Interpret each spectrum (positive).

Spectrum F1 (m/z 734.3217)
strong (>30%): 138.058 168.067 204.087 244.129 366.138 580.265 591.319
medium (5-30%): 75.048 126.057 [C3H9FNO3+] 144.073 186.079 205.101 227.102 231.112 245.135 246.137 479.128 483.962 489.206 499.242 500.244 512.201 554.631 569.197 574.175 580.780 592.313 653.308
Result: Ion C36H42F2N9O6+; neutral C36H41F2N9O6, RDBE 20; structure open. Eluted at 143 s.

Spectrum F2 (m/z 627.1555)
strong (>30%): 303.051 [C15H11O7+]
medium (5-30%): 163.064 304.053 624.040
weak (<5%): 145.055 457.991 465.099 478.004 623.038 625.033 627.151 [precursor]
Result: Ion formula C27H31O17+; adduct and structure open. Class: Flavonoids. Eluted at 152 s.
Ranked candidates: 17% Delphinidin 3,5-diglucoside, OCC1OC(Oc2cc3c(OC4OC(CO)C(O)C(O)C4O)cc(O)cc3[o+]c2-c2cc(O)c(O)c(O)c2)C(O)C(O)C1O as [M]+; 8% q-Gal-glu, O=c1c(OC2OC(CO)C(O)C(O)C2O)c(-c2ccc(O)c(O)c2)oc2cc(OC3OC(CO)C(O)C(O)C3O)cc(O)c12 as [M+H]+; 75% none of these

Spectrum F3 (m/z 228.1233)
strong (>30%): 182.119 [C10H16NO2+ loss of CH2O2]
medium (5-30%): 95.053 114.058 121.991 122.067 126.059 131.948 140.077 144.996 149.101 156.977 182.083 183.083 183.123 184.127 185.094 185.980 186.971 205.855 228.124 [precursor]
weak (<5%): 84.965 134.013 140.108 [C8H14NO+ loss of C3H4O3] 152.109 188.063 212.166 219.029 223.021
Result: Ion formula C11H18NO4+; adduct and structure open. Class: Carboxylic acids and derivatives. Eluted at 178 s.

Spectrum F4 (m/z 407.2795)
strong (>30%): 335.239 [C24H31O+ loss of H8O4] 353.250 [C24H33O2+ loss of 3 H2O] 354.252 371.260 [C24H35O3+ loss of 2 H2O]
medium (5-30%): 133.103 140.010 143.076 155.088 157.086 [C8H13O3+] 157.106 159.120 179.127 [C8H19O4+] 183.115 [C14H15+] 201.129 [C14H17O+] 223.090 229.157 [C16H21O+] 229.194 [C17H25+] 237.095 246.158 253.200 299.147 307.239 308.251 325.250 351.966 357.232 389.267 [C24H37O4+ loss of H2O] 407.281 [precursor]
Result: Ion formula C24H39O5+; adduct and structure open. Class: Steroids and steroid derivatives. Eluted at 216 s.

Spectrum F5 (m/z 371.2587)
strong (>30%): 353.249 [C24H33O2+ loss of H2O] 371.257 [precursor]
medium (5-30%): 93.076 155.089 161.135 168.093 169.104 195.152 225.167 237.160 242.975 243.164 247.936 252.193 266.942 268.108 271.170 [C18H23O2+] 300.119 326.089 331.217 335.239 [C24H31O+ loss of 2 H2O] 336.245 348.727 349.006 354.249 355.242 358.006 359.990
Result: Ion formula C24H35O3+; adduct and structure open. Eluted at 230 s.

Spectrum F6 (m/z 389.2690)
strong (>30%): 335.239 [C24H31O+ loss of 3 H2O] 353.248 [C24H33O2+ loss of 2 H2O] 371.259 [C24H35O3+ loss of H2O] 389.269 [precursor]
medium (5-30%): 159.117 [C12H15+] 209.138 211.152 245.156 [C16H21O2+] 259.168 [C17H23O2+] 271.171 [C18H23O2+] 317.228 [C24H29+ loss of H8O4] 336.241 354.250 372.262
weak (<5%): 145.101 [C11H13+] 147.118 155.089 183.123 185.133 [C14H17+] 193.125 195.144 243.137 243.175 [C17H23O+] 246.160 253.160 285.186 [C19H25O2+] 307.240 [C23H31+ loss of CH6O4] 311.206
Result: Ion formula C24H37O4+; adduct and structure open. Class: Steroids and steroid derivatives. Eluted at 254 s.

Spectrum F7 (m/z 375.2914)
strong (>30%): 357.278 [C24H37O2+ loss of H2O]
medium (5-30%): 101.058 103.055 [C8H7+] 107.090 121.103 147.121 149.136 158.936 163.150 164.122 177.132 195.143 201.165 [C15H21+] 225.175 247.169 [C16H23O2+] 255.209 [C19H27+] 258.241 274.140 274.989 289.202 290.154 331.219 345.203 350.049 355.026 355.204 358.284 373.229
Result: Ion formula C24H39O3+; adduct and structure open. Class: Steroids and steroid derivatives. Eluted at 263 s.

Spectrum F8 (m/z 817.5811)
strong (>30%): 355.264 [C24H35O2+] 373.273 [C24H37O3+]
medium (5-30%): 337.253 [C24H33O+] 356.266 374.280 391.285 [C24H39O4+] 799.577 [C48H79O9+ loss of H2O] 817.586 [precursor]
weak (<5%): 213.164 245.155 [C16H21O2+] 375.281 781.556 800.582
Result: Ion formula C48H81O10+; adduct and structure open. Class: Steroids and steroid derivatives. Eluted at 273 s.
Ranked candidates for C24H40O5 [2M+H]+: 30% cholic acid, CC(CCC(=O)O)C1CCC2C3C(O)CC4CC(O)CCC4(C)C3CC(O)C12C; 70% none of these

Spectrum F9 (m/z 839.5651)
strong (>30%): 431.278 432.280
medium (5-30%): 355.264 356.267 433.281 449.284 839.564 [precursor]
weak (<5%): 373.275 [C24H37O3+] 450.288 632.415 818.596
Result: Ion formula C48H80NaO10+; adduct and structure open. Class: Steroids and steroid derivatives. Eluted at 273 s.

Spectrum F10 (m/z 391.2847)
strong (>30%): 355.264 [C24H35O2+ loss of 2 H2O] 356.273 373.272 [C24H37O3+ loss of H2O]
medium (5-30%): 114.973 131.090 142.002 145.106 155.086 [C12H11+] 161.135 171.116 [C13H15+] 184.911 199.147 [C15H19+] 205.140 211.149 [C16H19+] 216.185 227.185 245.158 247.942 318.757 337.260 342.986 349.010 353.104 359.997 367.039 373.230 374.274 389.250
Result: Ion formula C24H39O4+; adduct and structure open. Class: Steroids and steroid derivatives. Eluted at 293 s.

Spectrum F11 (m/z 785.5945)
strong (>30%): 357.280 [C24H37O2+]
medium (5-30%): 358.284 375.292 [C24H39O3+]
weak (<5%): 135.120 161.135 175.150 195.141 201.168 215.183 247.170 275.201 339.269 359.287 376.292 785.596 [precursor]
Result: Ion formula C48H81O8+; adduct and structure open. Class: Steroids and steroid derivatives. Eluted at 311 s.

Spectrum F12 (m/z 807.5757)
strong (>30%): 415.283 433.295
medium (5-30%): 357.280 [C24H37O2+] 416.283 432.249 434.300 449.262 805.505 807.578 [precursor]
weak (<5%): 175.151 276.212 293.087 329.653 330.026 358.285 408.074 417.285 434.259 450.261 450.507 467.262 480.704 553.157 778.046 778.202 779.429 786.573 798.159
Result: Ion formula C48H80NaO8+; adduct and structure open. Class: Steroids and steroid derivatives. Eluted at 312 s.

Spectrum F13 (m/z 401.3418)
strong (>30%): 127.116 383.331 [C27H43O+ loss of H2O]
medium (5-30%): 109.103 133.106 147.121 163.154 173.136 175.150 177.167 201.167 215.184 217.194 [C16H25+] 243.209 [C18H27+] 281.230 365.321 [C27H41+ loss of 2 H2O] 366.318 384.332 401.342 [precursor]
weak (<5%): 96.091 119.088 131.980 149.138 159.121 161.134 203.179 247.207 [C17H27O+] 385.343 399.231
Result: Ion formula C27H45O2+; adduct and structure open. Eluted at 316 s.
Ranked candidates for C27H44O2 [M+H]+: 25% alfacalcidol, C=C1C(=CC=C2CCCC3(C)C2CCC3C(C)CCCC(C)C)CC(O)CC1O; 12% 25-epoxycholesterol, CC(CCC1OC1(C)C)C1CCC2C3CC=C4CC(O)CCC4(C)C3CCC12C; 10% 3beta-hydroxy-5-cholesten-26-al, CC(C=O)CCCC(C)C1CCC2C3CC=C4CC(O)CCC4(C)C3CCC12C; 53% none of these

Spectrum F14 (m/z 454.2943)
strong (>30%): 313.274 [C19H37O3+] 454.297 [precursor]
medium (5-30%): 116.036 155.012 226.068 282.281 [C18H36NO+] 285.245 289.700 313.223 314.278 366.075 393.250 436.283 [C21H43NO6P+ loss of H2O] 436.410 444.268
weak (<5%): 100.083 131.019 138.137 142.025 158.061 [C10H8NO+] 162.046 163.022 237.180 290.966 313.158 329.133 412.060 413.308
Result: LPE 16:0, C21H44NO7P, [M+H]+; lysophosphatidylethanolamine by its class-specific fragments. Eluted at 352 s.

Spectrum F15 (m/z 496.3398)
strong (>30%): 184.076 [C12H10NO+] 496.341 [precursor]
medium (5-30%): 125.004 185.080
Result: Ion formula C24H51NO7P+; adduct and structure open. Class: Glycerophospholipids. Eluted at 358 s.

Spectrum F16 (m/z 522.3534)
strong (>30%): 184.076 [C12H10NO+] 341.304 [C21H41O3+] 522.356 [precursor]
medium (5-30%): 77.029 104.111 117.034 [C8H5O+] 121.032 125.005 152.076 166.063 [C5H13NO3P+] 173.023 258.107 339.287 [C21H39O3+] 342.308 421.272 [C21H42O6P+] 458.286 504.356
weak (<5%): 86.102 258.183 277.290 [C20H37+] 339.202 340.223 [C15H35NO5P+] 346.276 355.189 393.186 445.766 499.699 503.161
Result: Ion formula C26H53NO7P+; adduct and structure open. Class: Glycerophospholipids. Eluted at 382 s.

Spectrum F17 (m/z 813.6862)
strong (>30%): 184.075 [C12H10NO+]
medium (5-30%): 78.072 80.951 125.002 213.089 [C7H18O5P+] 249.215 279.038 280.948 375.287 377.179 383.880 472.927 490.966 511.281 513.139 552.536 [C35H70NO3+] 553.536 585.732 588.162 625.548 638.977 651.773 699.982 701.032 714.016 756.126 811.659 813.698
Result: Fragments are those of a sphingomyelin. Mass fits SM 42:2;O2, C47H93N2O6P, as [M+H]+. Eluted at 386 s.

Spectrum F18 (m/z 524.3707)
strong (>30%): 184.077 [C12H10NO+] 341.307 [C21H41O3+] 524.372
medium (5-30%): 88.045 98.990 99.126 106.055 109.103 125.004 185.081 260.052 339.290 [C21H39O3+] 342.309 421.267 421.307 [C22H46O5P+] 422.262 508.303 522.366
weak (<5%): 123.129 125.136 173.029 184.050 244.166 267.271 [C18H35O+] 481.103 486.987 487.344 506.363 [C26H53NO6P+ loss of H2O]
Result: Ion formula C26H55NO7P+; adduct and structure open. Class: Glycerophospholipids. Eluted at 402 s.

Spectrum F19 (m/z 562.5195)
strong (>30%): 90.981 158.968 226.954 264.271 282.277 544.508 [C36H66NO2+ loss of H2O] 545.514
medium (5-30%): 92.986 123.119 158.942 188.916 200.958 221.190 [C15H25O+] 252.268 [C17H34N+] 265.276 265.313 267.267 [C18H35O+] 300.313 310.317 326.869 334.893 350.167 526.499 [C36H64NO+ loss of 2 H2O] 528.517 559.377 559.520 560.407 560.528
Result: Fragments are those of a ceramide. Mass fits Cer 18:1;O2/18:2, C36H67NO3, as [M+H]+. Eluted at 561 s.

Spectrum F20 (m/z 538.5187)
strong (>30%): 264.270 [C18H34N+] 520.508 [C34H66NO2+ loss of H2O]
medium (5-30%): 200.953 252.272 265.273 282.280 [C18H36NO+] 502.498 [C34H64NO+ loss of 2 H2O] 521.512
weak (<5%): 81.078 93.076 236.238 [C16H30N+] 237.241 253.272 264.193 283.288 371.166 490.506 495.011 520.697 521.466 522.525 536.450 536.608
Result: Cer 18:1;O2/16:0, C34H67NO3, [M+H]+; ceramide by its class-specific fragments. Eluted at 584 s.

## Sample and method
Source: Homo sapiens
MS platform: impact
Run details: material: feces; method: C18 reverse phase, ESI positive, Maxis Impact HD; extract: ethanol-water (9:1); time: day 0; clinical group: healthy
Title: Malawi Legume Study
Repository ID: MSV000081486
